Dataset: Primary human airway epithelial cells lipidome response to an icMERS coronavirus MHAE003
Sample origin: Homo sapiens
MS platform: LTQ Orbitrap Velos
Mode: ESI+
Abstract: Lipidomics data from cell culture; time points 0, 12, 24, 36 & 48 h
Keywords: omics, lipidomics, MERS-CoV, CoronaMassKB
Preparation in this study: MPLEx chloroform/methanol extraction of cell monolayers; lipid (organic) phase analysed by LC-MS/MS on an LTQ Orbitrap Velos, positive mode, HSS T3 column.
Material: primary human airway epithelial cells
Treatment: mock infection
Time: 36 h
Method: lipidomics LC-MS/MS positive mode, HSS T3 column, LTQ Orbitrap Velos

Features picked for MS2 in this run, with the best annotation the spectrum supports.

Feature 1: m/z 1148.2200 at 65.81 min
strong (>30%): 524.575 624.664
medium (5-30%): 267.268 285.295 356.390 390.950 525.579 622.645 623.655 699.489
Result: Unassigned.

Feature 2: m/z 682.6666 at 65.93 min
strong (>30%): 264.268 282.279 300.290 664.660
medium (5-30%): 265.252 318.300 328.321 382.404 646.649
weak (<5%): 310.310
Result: Likely formula C43H87NO4 ([M+H]+, ion C43H88NO4+). Confidence 0.99.
Annotated peaks: 264.268 C18H34N+ | 265.252 C18H33O+ | 282.279 C18H36NO+ | 300.290 C18H38NO2+ | 310.310 C20H40NO+ | 318.300 C18H40NO3+ | 328.321 C20H42NO2+ | 382.404 C25H52NO+ | 646.649 C43H84NO2+ | 664.660 C43H86NO3+

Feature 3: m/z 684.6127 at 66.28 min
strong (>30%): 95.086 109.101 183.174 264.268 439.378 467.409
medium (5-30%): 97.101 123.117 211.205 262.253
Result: Composition C41H82NO6+; not identified further. Confidence 1.00.
Annotated peaks: 95.086 C7H11+ | 97.101 C7H13+ | 109.101 C8H13+ | 123.117 C9H15+ | 183.174 C12H23O+ | 211.205 C14H27O+ | 262.253 C18H32N+ | 264.268 C18H34N+ | 439.378 C27H51O4+ | 467.409 C29H55O4+

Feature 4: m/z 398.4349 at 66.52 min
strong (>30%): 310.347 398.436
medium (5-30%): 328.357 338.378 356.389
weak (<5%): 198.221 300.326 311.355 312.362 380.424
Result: Likely formula C26H55NO ([M+H]+, ion C26H56NO+). Confidence 0.75.
Structure candidates for C26H55NO [M+H]+, most likely first: N,N-dibutyloctadecan-1-amine oxide, CCCCCCCCCCCCCCCCCC[N+]([O-])(CCCC)CCCC, p=7% | N,N-di(propan-2-yl)icosan-1-amine oxide, CCCCCCCCCCCCCCCCCCCC[N+]([O-])(C(C)C)C(C)C, p=4% | something else, p=89%
Annotated peaks: 310.347 C21H44N+ | 312.362 C21H46N+ | 328.357 C21H46NO+ | 338.378 C23H48N+ | 356.389 C23H50NO+ | 398.436 C26H56NO+ (precursor)

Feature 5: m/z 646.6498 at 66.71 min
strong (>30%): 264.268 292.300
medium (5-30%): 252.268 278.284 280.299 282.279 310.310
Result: ceramide; Cer 43:1;O2; C43H85NO3; [M+H-H2O]+. Only the total of carbons and double bonds is known.
Annotated peaks: 252.268 C17H34N+ | 264.268 C18H34N+ | 278.284 C19H36N+ | 280.299 C19H38N+ | 282.279 C18H36NO+ | 292.300 C20H38N+ | 310.310 C20H40NO+

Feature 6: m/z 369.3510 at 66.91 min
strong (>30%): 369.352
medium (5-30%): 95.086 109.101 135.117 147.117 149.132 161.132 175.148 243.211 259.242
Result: Composition C27H45+; not identified further. Confidence 1.00.
Annotated peaks: 95.086 C7H11+ | 109.101 C8H13+ | 135.117 C10H15+ | 147.117 C11H15+ | 149.132 C11H17+ | 161.132 C12H17+ | 175.148 C13H19+ | 243.211 C18H27+ | 259.242 C19H31+ | 369.352 C27H45+ (precursor)

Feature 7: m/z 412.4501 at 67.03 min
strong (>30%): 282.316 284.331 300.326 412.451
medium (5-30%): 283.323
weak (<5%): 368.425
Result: Likely formula C27H58NO ([M]+, ion C27H58NO+). Confidence 0.92.
Annotated peaks: 282.316 C19H40N+ | 284.331 C19H42N+ | 300.326 C19H42NO+ | 412.451 C27H58NO+ (precursor)

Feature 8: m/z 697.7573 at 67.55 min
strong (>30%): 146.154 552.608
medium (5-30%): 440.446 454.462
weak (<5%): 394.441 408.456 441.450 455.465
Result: Not annotated.

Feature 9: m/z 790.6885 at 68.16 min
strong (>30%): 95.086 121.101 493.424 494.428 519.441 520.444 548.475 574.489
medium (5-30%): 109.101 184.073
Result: Lipid: TG 46:3 (C49H88O6, [M+NH4]+). Sum composition; the individual chains are not resolved.
Annotated peaks: 95.086 C7H11+ | 109.101 C8H13+ | 121.101 C9H13+ | 493.424 C31H57O4+ | 519.441 C33H59O4+

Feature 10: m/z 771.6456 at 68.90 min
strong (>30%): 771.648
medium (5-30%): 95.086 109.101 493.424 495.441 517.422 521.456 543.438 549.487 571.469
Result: Tentative composition C47H88NaO6+.
Annotated peaks: 95.086 C7H11+ | 109.101 C8H13+ | 543.438 C33H60NaO4+ | 571.469 C35H64NaO4+ | 771.648 C47H88NaO6+ (precursor)

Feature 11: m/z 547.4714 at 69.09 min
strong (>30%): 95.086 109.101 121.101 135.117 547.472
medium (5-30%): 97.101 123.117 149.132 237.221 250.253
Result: Likely formula C35H64O5 ([M+H-H2O]+, ion C35H63O4+). Confidence 0.92.
Annotated peaks: 95.086 C7H11+ | 97.101 C7H13+ | 109.101 C8H13+ | 121.101 C9H13+ | 123.117 C9H15+ | 135.117 C10H15+ | 149.132 C11H17+ | 237.221 C16H29O+ | 547.472 C35H63O4+ (precursor)

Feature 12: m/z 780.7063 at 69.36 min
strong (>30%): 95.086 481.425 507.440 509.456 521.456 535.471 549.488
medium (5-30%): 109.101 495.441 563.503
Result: Lipid: TG 45:1 (C48H90O6, [M+NH4]+).
Annotated peaks: 95.086 C7H11+ | 109.101 C8H13+ | 481.425 C30H57O4+ | 495.441 C31H59O4+ | 507.440 C32H59O4+ | 509.456 C32H61O4+ | 521.456 C33H61O4+ | 535.471 C34H63O4+ | 549.488 C35H65O4+ | 563.503 C36H67O4+

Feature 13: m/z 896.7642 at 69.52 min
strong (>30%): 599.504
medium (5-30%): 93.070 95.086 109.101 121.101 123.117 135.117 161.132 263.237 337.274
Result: [M+NH4]+ of TG 54:6, C57H98O6 (rule-based lipid annotation).
Annotated peaks: 93.070 C7H9+ | 95.086 C7H11+ | 109.101 C8H13+ | 121.101 C9H13+ | 123.117 C9H15+ | 135.117 C10H15+ | 161.132 C12H17+ | 263.237 C18H31O+ | 337.274 C21H37O3+ | 599.504 C39H67O4+

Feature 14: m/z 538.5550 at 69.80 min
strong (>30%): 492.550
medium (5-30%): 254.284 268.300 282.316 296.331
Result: Likely formula C35H71NO2 ([M+H]+, ion C35H72NO2+). Confidence 0.99.
Structure candidates for C35H71NO2 [M+H]+, most likely first: CCCCCCCCCCCCCCCCCC(NCCCCCCCCCCCCCCCC)C(=O)O (in silico), p=5% | CCCCCCCCCCCCCCCCCCNC(CCCCCCCCCCCCCCC)C(=O)O (in silico), p=4% | CCCCCCCCCCCCCCCCCCC(NCCCCCCCCCCCCCCC)C(=O)O (in silico), p=3% | something else, p=88%
Annotated peaks: 254.284 C17H36N+ | 268.300 C18H38N+ | 282.316 C19H40N+ | 296.331 C20H42N+ | 492.550 C34H70N+

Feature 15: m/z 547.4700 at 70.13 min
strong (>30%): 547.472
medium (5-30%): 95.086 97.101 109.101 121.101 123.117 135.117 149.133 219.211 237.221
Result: Composition C35H63O4+; not identified further. Likely class: Glycerolipids. Confidence 0.97.
Annotated peaks: 95.086 C7H11+ | 97.101 C7H13+ | 109.101 C8H13+ | 121.101 C9H13+ | 123.117 C9H15+ | 135.117 C10H15+ | 149.133 C11H17+ | 219.211 C16H27+ | 237.221 C16H29O+ | 547.472 C35H63O4+ (precursor)

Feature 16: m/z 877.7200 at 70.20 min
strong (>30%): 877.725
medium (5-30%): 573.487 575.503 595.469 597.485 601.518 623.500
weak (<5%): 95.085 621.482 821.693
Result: Likely formula C55H98O6 ([M+Na]+, ion C55H98NaO6+). Confidence 0.96.
Annotated peaks: 95.085 C7H11+ | 621.482 C39H66NaO4+ | 877.725 C55H98NaO6+ (precursor)

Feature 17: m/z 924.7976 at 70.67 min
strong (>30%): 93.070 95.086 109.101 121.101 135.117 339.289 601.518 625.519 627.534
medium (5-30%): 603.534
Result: Lipid: TG 56:6 (C59H102O6, [M+NH4]+). Sum composition; the individual chains are not resolved.
Annotated peaks: 93.070 C7H9+ | 95.086 C7H11+ | 109.101 C8H13+ | 121.101 C9H13+ | 135.117 C10H15+ | 339.289 C21H39O3+ | 601.518 C39H69O4+ | 603.534 C39H71O4+ | 625.519 C41H69O4+ | 627.534 C41H71O4+

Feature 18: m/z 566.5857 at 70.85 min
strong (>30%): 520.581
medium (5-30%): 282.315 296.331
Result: Likely formula C37H75NO2 ([M+H]+, ion C37H76NO2+). Confidence 0.96.
Structure candidates for C37H75NO2 [M+H]+, most likely first: CCCCCCCCCCCCCCCCCCNC(CCCCCCCCCCCCCCCCC)C(=O)O (in silico), p=9% | CCCCCCCCCCCCCCCCCCC(NCCCCCCCCCCCCCCCCC)C(=O)O (in silico), p=6% | CCCCCCCCCCCCCCCCCCCC(NCCCCCCCCCCCCCCCC)C(=O)O (in silico), p=3% | something else, p=82%
Annotated peaks: 282.315 C19H40N+ | 296.331 C20H42N+ | 520.581 C36H74N+

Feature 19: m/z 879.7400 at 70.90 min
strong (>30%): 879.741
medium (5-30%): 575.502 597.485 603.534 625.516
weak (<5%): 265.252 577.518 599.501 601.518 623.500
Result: Likely formula C55H100O6 ([M+Na]+, ion C55H100NaO6+). Confidence 0.97.
Annotated peaks: 265.252 C18H33O+ | 623.500 C39H68NaO4+ | 879.741 C55H100NaO6+ (precursor)

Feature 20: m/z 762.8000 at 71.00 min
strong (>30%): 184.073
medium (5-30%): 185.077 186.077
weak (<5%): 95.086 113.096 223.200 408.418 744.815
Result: Unassigned.

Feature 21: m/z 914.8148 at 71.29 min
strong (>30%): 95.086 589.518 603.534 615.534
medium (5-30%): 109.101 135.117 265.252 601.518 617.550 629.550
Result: [M+NH4]+ of TG 55:4, C58H104O6 (rule-based lipid annotation).
Annotated peaks: 95.086 C7H11+ | 109.101 C8H13+ | 135.117 C10H15+ | 265.252 C18H33O+ | 589.518 C38H69O4+ | 601.518 C39H69O4+ | 603.534 C39H71O4+ | 615.534 C40H71O4+ | 617.550 C40H73O4+ | 629.550 C41H73O4+

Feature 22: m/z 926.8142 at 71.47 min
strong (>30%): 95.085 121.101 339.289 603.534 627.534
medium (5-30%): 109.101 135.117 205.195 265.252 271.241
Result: Lipid: TG 56:5 (C59H104O6, [M+NH4]+).
Annotated peaks: 95.085 C7H11+ | 109.101 C8H13+ | 121.101 C9H13+ | 135.117 C10H15+ | 205.195 C15H25+ | 265.252 C18H33O+ | 271.241 C20H31+ | 339.289 C21H39O3+ | 603.534 C39H71O4+ | 627.534 C41H71O4+

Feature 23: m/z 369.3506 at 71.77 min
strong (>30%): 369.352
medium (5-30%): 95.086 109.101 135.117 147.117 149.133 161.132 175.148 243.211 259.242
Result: Composition C27H45+; not identified further. Confidence 1.00.
Annotated peaks: 95.086 C7H11+ | 109.101 C8H13+ | 135.117 C10H15+ | 147.117 C11H15+ | 149.133 C11H17+ | 161.132 C12H17+ | 175.148 C13H19+ | 243.211 C18H27+ | 259.242 C19H31+ | 369.352 C27H45+ (precursor)

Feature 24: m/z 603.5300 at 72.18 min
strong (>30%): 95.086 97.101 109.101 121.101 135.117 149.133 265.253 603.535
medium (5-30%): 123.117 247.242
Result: Likely formula C39H72O5 ([M+H-H2O]+, ion C39H71O4+). Confidence 0.96.
Annotated peaks: 95.086 C7H11+ | 97.101 C7H13+ | 109.101 C8H13+ | 121.101 C9H13+ | 123.117 C9H15+ | 135.117 C10H15+ | 149.133 C11H17+ | 247.242 C18H31+ | 265.253 C18H33O+ | 603.535 C39H71O4+ (precursor)

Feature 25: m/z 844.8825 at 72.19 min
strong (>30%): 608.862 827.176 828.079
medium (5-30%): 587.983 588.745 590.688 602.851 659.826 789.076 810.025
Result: Unassigned.

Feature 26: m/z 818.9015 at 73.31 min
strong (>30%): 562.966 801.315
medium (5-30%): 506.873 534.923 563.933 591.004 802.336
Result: No confident match or formula.

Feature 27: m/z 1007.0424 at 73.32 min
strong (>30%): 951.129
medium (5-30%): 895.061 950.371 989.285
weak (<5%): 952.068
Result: No confident match or formula.

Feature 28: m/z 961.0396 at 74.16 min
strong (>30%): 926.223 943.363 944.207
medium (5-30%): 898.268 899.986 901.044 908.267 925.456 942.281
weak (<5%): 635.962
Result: No annotation.

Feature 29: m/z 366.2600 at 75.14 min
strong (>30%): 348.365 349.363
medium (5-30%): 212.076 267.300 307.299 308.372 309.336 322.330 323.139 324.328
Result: Not annotated.

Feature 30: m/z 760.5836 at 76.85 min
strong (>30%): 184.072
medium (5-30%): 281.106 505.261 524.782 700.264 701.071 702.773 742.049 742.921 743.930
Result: Fragments are those of a phosphatidylcholine. Mass fits PC 34:1, C42H82NO8P, as [M+H]+.
Annotated peaks: 184.072 C5H15NO4P+

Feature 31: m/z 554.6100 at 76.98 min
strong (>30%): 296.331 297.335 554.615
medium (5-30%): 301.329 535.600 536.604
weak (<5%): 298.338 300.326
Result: No annotation.

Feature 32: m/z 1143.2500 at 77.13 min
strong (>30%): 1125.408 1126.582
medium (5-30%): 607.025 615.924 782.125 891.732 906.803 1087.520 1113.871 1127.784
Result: Not annotated.

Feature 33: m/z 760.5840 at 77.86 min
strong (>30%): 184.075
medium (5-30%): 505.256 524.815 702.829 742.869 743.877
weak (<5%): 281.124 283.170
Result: [M+H]+ of PC 34:1, C42H82NO8P (rule-based lipid annotation).
Annotated peaks: 184.075 C12H10NO+

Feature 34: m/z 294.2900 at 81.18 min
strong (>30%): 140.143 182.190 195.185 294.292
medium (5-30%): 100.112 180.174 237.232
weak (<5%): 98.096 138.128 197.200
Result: Likely formula C18H35N3 ([M+H]+, ion C18H36N3+). Confidence 0.87.
Annotated peaks: 100.112 C6H14N+ | 138.128 C9H16N+ | 140.143 C9H18N+ | 180.174 C12H22N+ | 182.190 C12H24N+ | 195.185 C12H23N2+ | 237.232 C15H29N2+ | 294.292 C18H36N3+ (precursor)

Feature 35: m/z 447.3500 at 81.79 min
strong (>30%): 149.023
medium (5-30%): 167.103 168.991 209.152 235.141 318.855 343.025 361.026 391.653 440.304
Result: No confident match or formula.

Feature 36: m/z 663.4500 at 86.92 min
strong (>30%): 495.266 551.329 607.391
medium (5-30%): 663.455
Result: [M+H]+ of C42H63O4P: Tris(2,4-di-tert-butylphenyl)phosphate, CC(C)(C)c1ccc(OP(=O)(Oc2ccc(C(C)(C)C)cc2C(C)(C)C)Oc2ccc(C(C)(C)C)cc2C(C)(C)C)c(C(C)(C)C)c1, or an isomer much like it. Confidence 0.94.
Structure candidates for C42H63O4P [M+H]+, most likely first: Tris(2,4-di-tert-butylphenyl)phosphate, CC(C)(C)c1ccc(OP(=O)(Oc2ccc(C(C)(C)C)cc2C(C)(C)C)Oc2ccc(C(C)(C)C)cc2C(C)(C)C)c(C(C)(C)C)c1, p=47% | something else, p=53%
Annotated peaks: 495.266 C30H40O4P+ | 551.329 C34H48O4P+ | 607.391 C38H56O4P+ | 663.455 C42H64O4P+ (precursor)

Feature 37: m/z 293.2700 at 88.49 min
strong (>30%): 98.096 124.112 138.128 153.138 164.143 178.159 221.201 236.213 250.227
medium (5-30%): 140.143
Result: Likely formula C17H32N4 ([M+H]+, ion C17H33N4+). Confidence 0.94.
Annotated peaks: 98.096 C6H12N+ | 124.112 C8H14N+ | 138.128 C9H16N+ | 140.143 C9H18N+ | 153.138 C9H17N2+ | 164.143 C11H18N+ | 178.159 C12H20N+ | 221.201 C14H25N2+ | 236.213 C14H26N3+ | 250.227 C15H28N3+
